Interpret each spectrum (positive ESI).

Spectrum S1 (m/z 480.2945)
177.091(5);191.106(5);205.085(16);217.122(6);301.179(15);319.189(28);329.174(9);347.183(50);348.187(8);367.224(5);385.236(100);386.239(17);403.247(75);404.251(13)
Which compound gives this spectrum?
C26H42NO7+; most likely C26H38O7 as [M+NH4]+. No structure assigned. Eluted at 9.7 min.
Possible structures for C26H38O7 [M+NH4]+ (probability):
  COc1cc(OC)c2c(c1)C(CCCCCCCCCC(=O)CCC(C)OC(C)=O)OC2=O (in silico), p=11%
  CJ-13, COc1cc(OC)c2c(c1)C(CCCCCCCCCC(CCC(C)=O)OC(C)=O)OC2=O, p=5%
  none of these, p=84%
Peaks:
  177.091: C11H13O2+
  191.106: C12H15O2+
  205.085: C12H13O3+
  217.122: C14H17O2+
  301.179: C19H25O3+ (loss of C7H17NO4)
  385.236: C24H33O4+ (loss of C2H9NO3)
  403.247: C24H35O5+ (loss of C2H7NO2)

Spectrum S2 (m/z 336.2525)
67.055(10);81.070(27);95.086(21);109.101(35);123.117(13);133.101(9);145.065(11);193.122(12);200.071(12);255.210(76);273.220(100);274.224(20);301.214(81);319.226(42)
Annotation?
C20H34NO3+; most likely C20H30O3 as [M+NH4]+. No structure assigned. Class: Prenol lipids. Eluted at 10.0 min.
Possible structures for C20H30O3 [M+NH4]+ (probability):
  Isosteviol, CC12CCC3C(CCC4C(C)(C(=O)O)CCCC34C)(CC1=O)C2, p=35%
  CC(C)C1=CC2(O)CCC3C(C)(C)CCCC34C(=O)OC24CC1, p=5%
  none of these, p=60%
Peaks:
  67.055: C5H7+
  81.070: C6H9+
  95.086: C7H11+
  109.101: C8H13+
  123.117: C9H15+
  133.101: C10H13+
  145.065: C10H9O+ (loss of C10H25NO2)
  193.122: C12H17O2+ (loss of C8H17NO)
  255.210: C19H27+ (loss of CH7NO3)
  273.220: C19H29O+ (loss of CH5NO2)
  319.226: C20H31O3+ (loss of NH3)

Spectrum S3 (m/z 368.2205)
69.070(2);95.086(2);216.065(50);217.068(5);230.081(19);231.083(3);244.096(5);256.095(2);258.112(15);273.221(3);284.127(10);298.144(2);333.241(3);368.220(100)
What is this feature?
Composition C23H30NO3+; not identified further. Eluted at 9.5 min.
Peaks:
  69.070: C5H9+
  95.086: C7H11+
  216.065: C12H10NO3+ (loss of C11H20)
  230.081: C13H12NO3+ (loss of C10H18)
  244.096: C14H14NO3+ (loss of C9H16)
  258.112: C15H16NO3+ (loss of C8H14)
  284.127: C17H18NO3+ (loss of C6H12)
  298.144: C18H20NO3+ (loss of C5H10)
  368.220: precursor

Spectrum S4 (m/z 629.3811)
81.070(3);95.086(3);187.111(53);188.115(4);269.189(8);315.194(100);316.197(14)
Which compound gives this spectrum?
Composition C40H53O6+; not identified further. Class: Prenol lipids. Eluted at 9.6 min.
Peaks:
  187.111: C13H15O+
  269.189: C19H25O+
  315.194: C20H27O3+

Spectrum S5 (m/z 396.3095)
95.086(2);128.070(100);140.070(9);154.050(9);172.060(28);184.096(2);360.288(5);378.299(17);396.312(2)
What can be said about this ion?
Composition C23H42NO4+; not identified further. Eluted at 9.4 min.
Peaks:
  128.070: C6H10NO2+
  140.070: C7H10NO2+
  154.050: C7H8NO3+
  172.060: C7H10NO4+
  360.288: C23H38NO2+ (loss of 2 H2O)
  378.299: C23H40NO3+ (loss of H2O)
  396.312: precursor

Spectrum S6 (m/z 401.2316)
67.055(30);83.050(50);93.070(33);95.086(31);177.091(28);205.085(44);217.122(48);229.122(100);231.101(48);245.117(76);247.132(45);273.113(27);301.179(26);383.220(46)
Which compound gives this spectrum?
Composition C24H33O5+; not identified further. Eluted at 9.4 min.
Peaks:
  67.055: C5H7+
  83.050: C5H7O+
  93.070: C7H9+
  95.086: C7H11+
  177.091: C11H13O2+
  205.085: C12H13O3+ (loss of C12H20O2)
  217.122: C14H17O2+ (loss of C10H16O3)
  229.122: C15H17O2+ (loss of C9H16O3)
  231.101: C14H15O3+ (loss of C10H18O2)
  245.117: C15H17O3+ (loss of C9H16O2)
  247.132: C15H19O3+ (loss of C9H14O2)
  273.113: C16H17O4+ (loss of C8H16O)
  301.179: C19H25O3+ (loss of C5H8O2)
  383.220: C24H31O4+ (loss of H2O)

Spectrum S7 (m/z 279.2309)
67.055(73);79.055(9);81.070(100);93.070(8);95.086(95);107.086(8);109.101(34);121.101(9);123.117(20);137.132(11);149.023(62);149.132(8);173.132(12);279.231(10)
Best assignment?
Composition C18H31O2+; not identified further. Class: Fatty Acyls. Eluted at 9.6 min.
Peaks:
  67.055: C5H7+
  79.055: C6H7+
  81.070: C6H9+ (loss of C12H22O2)
  93.070: C7H9+ (loss of C11H22O2)
  95.086: C7H11+ (loss of C11H20O2)
  107.086: C8H11+ (loss of C10H20O2)
  109.101: C8H13+ (loss of C10H18O2)
  121.101: C9H13+ (loss of C9H18O2)
  123.117: C9H15+ (loss of C9H16O2)
  137.132: C10H17+ (loss of C8H14O2)
  149.132: C11H17+ (loss of C7H14O2)
  279.231: precursor

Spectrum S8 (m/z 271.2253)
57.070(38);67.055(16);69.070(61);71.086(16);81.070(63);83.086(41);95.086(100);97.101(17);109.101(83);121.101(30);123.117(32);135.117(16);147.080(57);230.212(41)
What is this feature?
Composition C16H31O3+; not identified further. Eluted at 9.9 min.
Possible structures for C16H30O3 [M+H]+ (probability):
  9-Oxohexadecanoic acid, CCCCCCCC(=O)CCCCCCCC(=O)O, p=24%
  10-keto palmitic acid, CCCCCCC(=O)CCCCCCCCC(=O)O, p=5%
  none of these, p=71%
Peaks:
  57.070: C4H9+
  67.055: C5H7+
  69.070: C5H9+
  71.086: C5H11+
  81.070: C6H9+ (loss of C10H22O3)
  83.086: C6H11+ (loss of C10H20O3)
  95.086: C7H11+ (loss of C9H20O3)
  97.101: C7H13+ (loss of C9H18O3)
  109.101: C8H13+ (loss of C8H18O3)
  121.101: C9H13+ (loss of C7H18O3)
  123.117: C9H15+ (loss of C7H16O3)
  135.117: C10H15+ (loss of C6H16O3)

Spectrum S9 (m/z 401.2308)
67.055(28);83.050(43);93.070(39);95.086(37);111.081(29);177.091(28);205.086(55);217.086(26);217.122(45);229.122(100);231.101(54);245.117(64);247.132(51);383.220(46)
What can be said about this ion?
Composition C24H33O5+; not identified further. Eluted at 9.8 min.
Peaks:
  67.055: C5H7+
  83.050: C5H7O+
  93.070: C7H9+
  95.086: C7H11+
  111.081: C7H11O+
  177.091: C11H13O2+
  205.086: C12H13O3+ (loss of C12H20O2)
  217.086: C13H13O3+ (loss of C11H20O2)
  217.122: C14H17O2+ (loss of C10H16O3)
  229.122: C15H17O2+ (loss of C9H16O3)
  231.101: C14H15O3+ (loss of C10H18O2)
  245.117: C15H17O3+ (loss of C9H16O2)
  247.132: C15H19O3+ (loss of C9H14O2)
  383.220: C24H31O4+ (loss of H2O)

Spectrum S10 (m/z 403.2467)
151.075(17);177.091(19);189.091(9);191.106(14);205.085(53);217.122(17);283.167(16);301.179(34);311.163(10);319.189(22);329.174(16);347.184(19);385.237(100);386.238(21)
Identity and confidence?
Composition C24H35O5+; not identified further. Eluted at 9.8 min.
Peaks:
  151.075: C9H11O2+
  177.091: C11H13O2+
  189.091: C12H13O2+
  191.106: C12H15O2+
  205.085: C12H13O3+ (loss of C12H22O2)
  217.122: C14H17O2+ (loss of C10H18O3)
  301.179: C19H25O3+ (loss of C5H10O2)
  319.189: C19H27O4+ (loss of C5H8O)
  329.174: C20H25O4+ (loss of C4H10O)
  347.184: C20H27O5+ (loss of C4H8)
  385.237: C24H33O4+ (loss of H2O)

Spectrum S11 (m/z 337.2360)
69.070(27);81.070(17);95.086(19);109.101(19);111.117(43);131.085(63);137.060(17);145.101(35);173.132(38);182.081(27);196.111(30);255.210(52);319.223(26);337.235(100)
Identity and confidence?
Unknown. Eluted at 9.6 min.

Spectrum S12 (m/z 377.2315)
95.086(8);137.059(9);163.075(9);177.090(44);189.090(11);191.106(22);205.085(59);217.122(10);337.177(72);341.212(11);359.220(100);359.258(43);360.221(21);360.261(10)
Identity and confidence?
C22H33O5+; most likely C22H32O5 as [M+H]+. No structure assigned. Eluted at 9.8 min.
Possible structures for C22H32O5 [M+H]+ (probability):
  COc1cc(O)cc2c1C(=O)OC2CCCCCCCCCCCC(C)=O (in silico), p=13%
  none of these, p=87%
Peaks:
  95.086: C7H11+
  137.059: C8H9O2+
  163.075: C10H11O2+
  177.090: C11H13O2+
  189.090: C12H13O2+ (loss of C10H20O3)
  191.106: C12H15O2+ (loss of C10H18O3)
  205.085: C12H13O3+ (loss of C10H20O2)
  217.122: C14H17O2+ (loss of C8H16O3)
  341.212: C22H29O3+ (loss of 2 H2O)
  359.220: C22H31O4+ (loss of H2O)

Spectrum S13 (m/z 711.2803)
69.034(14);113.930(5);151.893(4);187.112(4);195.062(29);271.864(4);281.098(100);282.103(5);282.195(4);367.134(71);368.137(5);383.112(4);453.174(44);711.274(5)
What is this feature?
Composition C32H48NaO16+; not identified further. Eluted at 9.5 min.
Peaks:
  69.034: C4H5O+
  281.098: C12H18NaO6+
  367.134: C25H19O3+

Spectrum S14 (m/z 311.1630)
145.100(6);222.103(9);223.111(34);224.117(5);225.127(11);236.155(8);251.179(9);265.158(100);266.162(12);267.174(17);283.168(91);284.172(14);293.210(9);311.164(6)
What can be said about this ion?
Composition C20H23O3+; not identified further. Eluted at 9.7 min.
Peaks:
  145.100: C11H13+ (loss of C9H10O3)
  223.111: C16H15O+ (loss of C4H8O2)
  225.127: C16H17O+ (loss of C4H6O2)
  265.158: C19H21O+ (loss of CH2O2)
  267.174: C19H23O+ (loss of CO2)
  283.168: C19H23O2+ (loss of CO)
  311.164: precursor

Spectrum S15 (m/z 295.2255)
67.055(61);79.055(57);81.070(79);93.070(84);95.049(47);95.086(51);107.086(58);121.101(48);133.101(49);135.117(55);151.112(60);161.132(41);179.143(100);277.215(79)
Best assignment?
Composition C18H31O3+; not identified further. Class: Fatty Acyls. Eluted at 10.0 min.
Peaks:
  67.055: C5H7+
  79.055: C6H7+
  81.070: C6H9+
  93.070: C7H9+
  95.049: C6H7O+
  95.086: C7H11+
  107.086: C8H11+ (loss of C10H20O3)
  121.101: C9H13+ (loss of C9H18O3)
  133.101: C10H13+ (loss of C8H18O3)
  135.117: C10H15+ (loss of C8H16O3)
  151.112: C10H15O+ (loss of C8H16O2)
  161.132: C12H17+ (loss of C6H14O3)
  179.143: C12H19O+ (loss of C6H12O2)
  277.215: C18H29O2+ (loss of H2O)

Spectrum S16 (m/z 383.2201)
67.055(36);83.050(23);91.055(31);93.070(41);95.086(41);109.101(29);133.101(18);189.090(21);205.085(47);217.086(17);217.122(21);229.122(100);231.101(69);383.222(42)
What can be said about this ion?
Composition C24H31O4+; not identified further. Eluted at 9.9 min.
Peaks:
  67.055: C5H7+
  83.050: C5H7O+
  91.055: C7H7+
  93.070: C7H9+
  95.086: C7H11+
  109.101: C8H13+
  133.101: C10H13+
  189.090: C12H13O2+ (loss of C12H18O2)
  205.085: C12H13O3+ (loss of C12H18O)
  217.086: C13H13O3+ (loss of C11H18O)
  217.122: C14H17O2+ (loss of C10H14O2)
  229.122: C15H17O2+ (loss of C9H14O2)
  231.101: C14H15O3+ (loss of C10H16O)
  383.222: precursor

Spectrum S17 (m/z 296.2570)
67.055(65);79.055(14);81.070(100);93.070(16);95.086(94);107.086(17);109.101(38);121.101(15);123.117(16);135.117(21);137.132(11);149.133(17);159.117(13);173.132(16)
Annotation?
Composition C18H34NO2+; not identified further. Eluted at 9.8 min.
Peaks:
  67.055: C5H7+
  79.055: C6H7+
  81.070: C6H9+
  93.070: C7H9+
  95.086: C7H11+
  107.086: C8H11+ (loss of C10H23NO2)
  109.101: C8H13+ (loss of C10H21NO2)
  121.101: C9H13+ (loss of C9H21NO2)
  123.117: C9H15+ (loss of C9H19NO2)
  135.117: C10H15+ (loss of C8H19NO2)
  137.132: C10H17+ (loss of C8H17NO2)
  149.133: C11H17+ (loss of C7H17NO2)
  159.117: C12H15+ (loss of C6H19NO2)

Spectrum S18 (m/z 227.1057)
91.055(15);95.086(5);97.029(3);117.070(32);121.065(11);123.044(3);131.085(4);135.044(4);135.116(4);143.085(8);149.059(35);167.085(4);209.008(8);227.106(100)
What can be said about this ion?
Composition C15H15O2+; not identified further. Eluted at 9.4 min.
Peaks:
  91.055: C7H7+ (loss of C8H8O2)
  95.086: C7H11+ (loss of C8H4O2)
  97.029: C5H5O2+ (loss of C10H10)
  117.070: C9H9+ (loss of C6H6O2)
  121.065: C8H9O+ (loss of C7H6O)
  123.044: C7H7O2+ (loss of C8H8)
  131.085: C10H11+ (loss of C5H4O2)
  135.044: C8H7O2+ (loss of C7H8)
  143.085: C11H11+ (loss of C4H4O2)
  149.059: C9H9O2+ (loss of C6H6)
  167.085: C13H11+ (loss of C2H4O2)
  227.106: precursor

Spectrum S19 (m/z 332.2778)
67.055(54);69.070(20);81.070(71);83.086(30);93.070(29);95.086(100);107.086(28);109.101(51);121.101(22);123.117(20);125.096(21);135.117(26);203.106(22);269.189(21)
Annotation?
C18H38NO4+; most likely C18H34O4 as [M+NH4]+. No structure assigned. Eluted at 9.5 min.
Peaks:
  67.055: C5H7+
  69.070: C5H9+
  81.070: C6H9+
  83.086: C6H11+
  93.070: C7H9+
  95.086: C7H11+
  107.086: C8H11+
  109.101: C8H13+
  121.101: C9H13+
  123.117: C9H15+
  125.096: C8H13O+
  135.117: C10H15+ (loss of C8H23NO4)

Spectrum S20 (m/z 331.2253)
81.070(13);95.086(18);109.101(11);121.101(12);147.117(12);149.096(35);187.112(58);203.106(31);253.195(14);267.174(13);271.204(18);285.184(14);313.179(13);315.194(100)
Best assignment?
C21H31O3+; most likely C21H30O3 as [M+H]+. No structure assigned. Eluted at 9.6 min.
Peaks:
  81.070: C6H9+
  95.086: C7H11+
  109.101: C8H13+
  121.101: C9H13+
  147.117: C11H15+ (loss of C10H16O3)
  149.096: C10H13O+ (loss of C11H18O2)
  187.112: C13H15O+ (loss of C8H16O2)
  203.106: C13H15O2+ (loss of C8H16O)
  253.195: C19H25+ (loss of C2H6O3)
  267.174: C19H23O+ (loss of C2H8O2)
  271.204: C19H27O+ (loss of C2H4O2)
  285.184: C19H25O2+ (loss of C2H6O)
  315.194: C20H27O3+ (loss of CH4)

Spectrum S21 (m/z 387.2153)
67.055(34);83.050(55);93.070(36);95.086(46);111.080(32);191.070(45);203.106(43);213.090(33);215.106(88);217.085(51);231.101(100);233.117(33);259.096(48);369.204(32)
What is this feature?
Composition C23H31O5+; not identified further. Eluted at 9.5 min.
Peaks:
  67.055: C5H7+
  83.050: C5H7O+
  93.070: C7H9+
  95.086: C7H11+
  111.080: C7H11O+
  191.070: C11H11O3+ (loss of C12H20O2)
  203.106: C13H15O2+ (loss of C10H16O3)
  215.106: C14H15O2+ (loss of C9H16O3)
  217.085: C13H13O3+ (loss of C10H18O2)
  231.101: C14H15O3+ (loss of C9H16O2)
  233.117: C14H17O3+ (loss of C9H14O2)
  259.096: C15H15O4+ (loss of C8H16O)

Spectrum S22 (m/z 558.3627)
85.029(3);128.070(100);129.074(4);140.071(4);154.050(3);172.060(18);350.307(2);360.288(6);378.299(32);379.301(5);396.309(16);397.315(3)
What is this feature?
C29H52NO9+; most likely C29H51NO9 as [M+H]+. No structure assigned. Class: Fatty Acyls. Eluted at 9.4 min.
Possible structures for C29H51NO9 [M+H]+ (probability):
  Epicoccamide, CC(CCCCCCCCCCCCCCOC1OC(CO)C(O)C(O)C1O)C(O)=C1C(=O)C(C)N(C)C1=O, p=30%
  none of these, p=70%
Peaks:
  128.070: C6H10NO2+
  172.060: C7H10NO4+
  378.299: C23H40NO3+ (loss of C6H12O6)
  396.309: C23H42NO4+ (loss of C6H10O5)

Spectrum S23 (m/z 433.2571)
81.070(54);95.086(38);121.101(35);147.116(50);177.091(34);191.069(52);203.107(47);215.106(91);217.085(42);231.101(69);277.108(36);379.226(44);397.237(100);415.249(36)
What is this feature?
Composition C25H37O6+; not identified further. Eluted at 10.1 min.
Peaks:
  81.070: C6H9+
  95.086: C7H11+
  121.101: C9H13+
  147.116: C11H15+
  177.091: C11H13O2+
  191.069: C11H11O3+
  203.107: C13H15O2+
  215.106: C14H15O2+
  217.085: C13H13O3+
  231.101: C14H15O3+
  277.108: C15H17O5+ (loss of C10H20O)
  379.226: C25H31O3+ (loss of 3 H2O)
  397.237: C25H33O4+ (loss of 2 H2O)
  415.249: C25H35O5+ (loss of H2O)

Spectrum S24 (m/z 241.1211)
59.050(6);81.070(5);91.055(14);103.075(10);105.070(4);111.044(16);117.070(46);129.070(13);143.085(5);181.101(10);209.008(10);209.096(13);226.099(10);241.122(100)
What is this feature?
Composition C16H17O2+; not identified further. Eluted at 10.0 min.
Peaks:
  59.050: C3H7O+ (loss of C13H10O)
  81.070: C6H9+ (loss of C10H8O2)
  91.055: C7H7+ (loss of C9H10O2)
  103.075: C5H11O2+ (loss of C11H6)
  105.070: C8H9+ (loss of C8H8O2)
  111.044: C6H7O2+ (loss of C10H10)
  117.070: C9H9+ (loss of C7H8O2)
  129.070: C10H9+ (loss of C6H8O2)
  143.085: C11H11+ (loss of C5H6O2)
  181.101: C14H13+ (loss of C2H4O2)
  209.096: C15H13O+ (loss of CH4O)
  226.099: C15H14O2+•
  241.122: precursor

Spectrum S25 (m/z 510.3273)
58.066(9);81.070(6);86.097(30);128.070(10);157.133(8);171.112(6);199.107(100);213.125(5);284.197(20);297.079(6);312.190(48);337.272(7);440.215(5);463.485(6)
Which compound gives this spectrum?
Composition C25H44N5O6+; not identified further. Eluted at 10.1 min.
Peaks:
  58.066: C3H8N+
  81.070: C6H9+
  86.097: C5H12N+
  128.070: C6H10NO2+
  157.133: C8H17N2O+
  171.112: C8H15N2O2+
  199.107: C9H15N2O3+
  213.125: C10H17N2O3+
  284.197: C14H26N3O3+

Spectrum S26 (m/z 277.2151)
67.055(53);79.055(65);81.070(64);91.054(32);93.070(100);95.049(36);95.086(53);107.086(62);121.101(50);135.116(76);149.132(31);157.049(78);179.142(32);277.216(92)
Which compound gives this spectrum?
Composition C18H29O2+; not identified further. Eluted at 10.0 min.
Peaks:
  67.055: C5H7+
  79.055: C6H7+ (loss of C12H22O2)
  81.070: C6H9+ (loss of C12H20O2)
  91.054: C7H7+ (loss of C11H22O2)
  93.070: C7H9+ (loss of C11H20O2)
  95.049: C6H7O+ (loss of C12H22O)
  95.086: C7H11+ (loss of C11H18O2)
  107.086: C8H11+ (loss of C10H18O2)
  121.101: C9H13+ (loss of C9H16O2)
  135.116: C10H15+ (loss of C8H14O2)
  149.132: C11H17+ (loss of C7H12O2)
  179.142: C12H19O+ (loss of C6H10O)
  277.216: precursor

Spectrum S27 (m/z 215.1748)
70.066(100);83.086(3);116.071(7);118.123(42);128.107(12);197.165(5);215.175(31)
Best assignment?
Composition C11H23N2O2+; not identified further. Eluted at 9.8 min.
Peaks:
  70.066: C4H8N+ (loss of C7H15NO2)
  116.071: C5H10NO2+ (loss of C6H13N)
  118.123: C6H16NO+ (loss of C5H7NO)
  128.107: C7H14NO+ (loss of C4H9NO)
  197.165: C11H21N2O+ (loss of H2O)
  215.175: precursor

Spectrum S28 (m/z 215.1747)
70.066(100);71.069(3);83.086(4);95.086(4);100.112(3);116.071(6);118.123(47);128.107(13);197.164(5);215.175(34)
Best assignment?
Composition C11H23N2O2+; not identified further. Class: Carboxylic acids and derivatives. Eluted at 9.4 min.
Peaks:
  70.066: C4H8N+ (loss of C7H15NO2)
  83.086: C6H11+ (loss of C5H12N2O2)
  116.071: C5H10NO2+ (loss of C6H13N)
  118.123: C6H16NO+ (loss of C5H7NO)
  128.107: C7H14NO+ (loss of C4H9NO)
  197.164: C11H21N2O+ (loss of H2O)
  215.175: precursor

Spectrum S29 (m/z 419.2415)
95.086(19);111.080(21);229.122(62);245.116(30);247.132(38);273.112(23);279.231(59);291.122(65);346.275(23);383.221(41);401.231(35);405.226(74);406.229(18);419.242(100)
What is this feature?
Composition C24H35O6+; not identified further. Eluted at 9.6 min.
Peaks:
  95.086: C7H11+
  111.080: C7H11O+
  229.122: C15H17O2+ (loss of C9H18O4)
  245.116: C15H17O3+ (loss of C9H18O3)
  247.132: C15H19O3+ (loss of C9H16O3)
  273.112: C16H17O4+ (loss of C8H18O2)
  279.231: C18H31O2+ (loss of C6H4O4)
  291.122: C16H19O5+ (loss of C8H16O)
  383.221: C24H31O4+ (loss of 2 H2O)
  401.231: C24H33O5+ (loss of H2O)
  405.226: C23H33O6+ (loss of CH2)
  419.242: precursor

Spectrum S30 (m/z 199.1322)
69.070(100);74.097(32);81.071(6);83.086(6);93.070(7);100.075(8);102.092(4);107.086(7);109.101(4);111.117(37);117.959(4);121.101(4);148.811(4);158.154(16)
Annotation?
Composition C11H19O3+; not identified further. Eluted at 9.6 min.
Peaks:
  69.070: C5H9+ (loss of C6H10O3)
  81.071: C6H9+ (loss of C5H10O3)
  83.086: C6H11+ (loss of C5H8O3)
  93.070: C7H9+ (loss of C4H10O3)
  107.086: C8H11+ (loss of C3H8O3)
  109.101: C8H13+ (loss of C3H6O3)
  111.117: C8H15+ (loss of C3H4O3)
  121.101: C9H13+ (loss of C2H6O3)

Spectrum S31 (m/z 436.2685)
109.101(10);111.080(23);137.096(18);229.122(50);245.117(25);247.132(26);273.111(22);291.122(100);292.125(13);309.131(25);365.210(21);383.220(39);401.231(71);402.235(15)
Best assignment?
C24H38NO6+; most likely C24H34O6 as [M+NH4]+. No structure assigned. Eluted at 9.9 min.
Possible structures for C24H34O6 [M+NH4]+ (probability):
  CJ-13, COc1cc(OC)c2c(c1)C(CCCCCCC1CCC3(CCC(C)O3)O1)OC2=O, p=9%
  COc1cc(OC)c2c(c1)C(CCCCCC(=O)CCCC1CCC(C)O1)OC2=O, p=7%
  COc1cc(OC)c2c(c1)C(CCCCCC1CCCC3(CCC(C)O3)O1)OC2=O, p=3%
  none of these, p=81%
Peaks:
  109.101: C8H13+
  111.080: C7H11O+
  137.096: C9H13O+
  229.122: C15H17O2+
  245.117: C15H17O3+ (loss of C9H21NO3)
  247.132: C15H19O3+ (loss of C9H19NO3)
  291.122: C16H19O5+ (loss of C8H19NO)
  365.210: C24H29O3+ (loss of H9NO3)
  383.220: C24H31O4+ (loss of 2 H2O + NH3)
  401.231: C24H33O5+ (loss of H2O + NH3)

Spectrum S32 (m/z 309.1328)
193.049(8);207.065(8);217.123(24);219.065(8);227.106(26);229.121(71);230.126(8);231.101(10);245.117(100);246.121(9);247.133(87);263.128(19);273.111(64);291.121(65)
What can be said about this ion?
Composition C16H21O6+; not identified further. May be an in-source fragment of S31. Eluted at 9.9 min.
Peaks:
  193.049: C10H9O4+ (loss of C6H12O2)
  207.065: C11H11O4+ (loss of C5H10O2)
  217.123: C14H17O2+ (loss of C2H4O4)
  219.065: C12H11O4+ (loss of C4H10O2)
  227.106: C15H15O2+ (loss of CH6O4)
  231.101: C14H15O3+ (loss of C2H6O3)
  245.117: C15H17O3+ (loss of CH2O2 + H2O)
  247.133: C15H19O3+ (loss of CH2O3)
  263.128: C15H19O4+ (loss of CH2O2)

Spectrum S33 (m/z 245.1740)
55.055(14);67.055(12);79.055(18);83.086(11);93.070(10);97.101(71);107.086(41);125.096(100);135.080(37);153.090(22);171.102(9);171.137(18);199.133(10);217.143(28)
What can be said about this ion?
Putatively Diethyl azelate (C13H24O4, [M+H]+): CCOC(=O)CCCCCCCC(=O)OCC. Eluted at 9.5 min.
Peaks:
  83.086: C6H11+ (loss of C7H14O4)
  93.070: C7H9+ (loss of C6H16O4)
  97.101: C7H13+ (loss of C6H12O4)
  107.086: C8H11+ (loss of C5H14O4)
  125.096: C8H13O+ (loss of C5H12O3)
  171.102: C9H15O3+ (loss of C4H10O)
  171.137: C10H19O2+ (*CCCCCCCC(=O)OCC)
  199.133: C11H19O3+ (loss of C2H6O)
  217.143: C11H21O4+ (loss of C2H4)

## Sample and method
The study covers: Bacteria, Fungi
Acquired on: Q Exactive Plus
Sample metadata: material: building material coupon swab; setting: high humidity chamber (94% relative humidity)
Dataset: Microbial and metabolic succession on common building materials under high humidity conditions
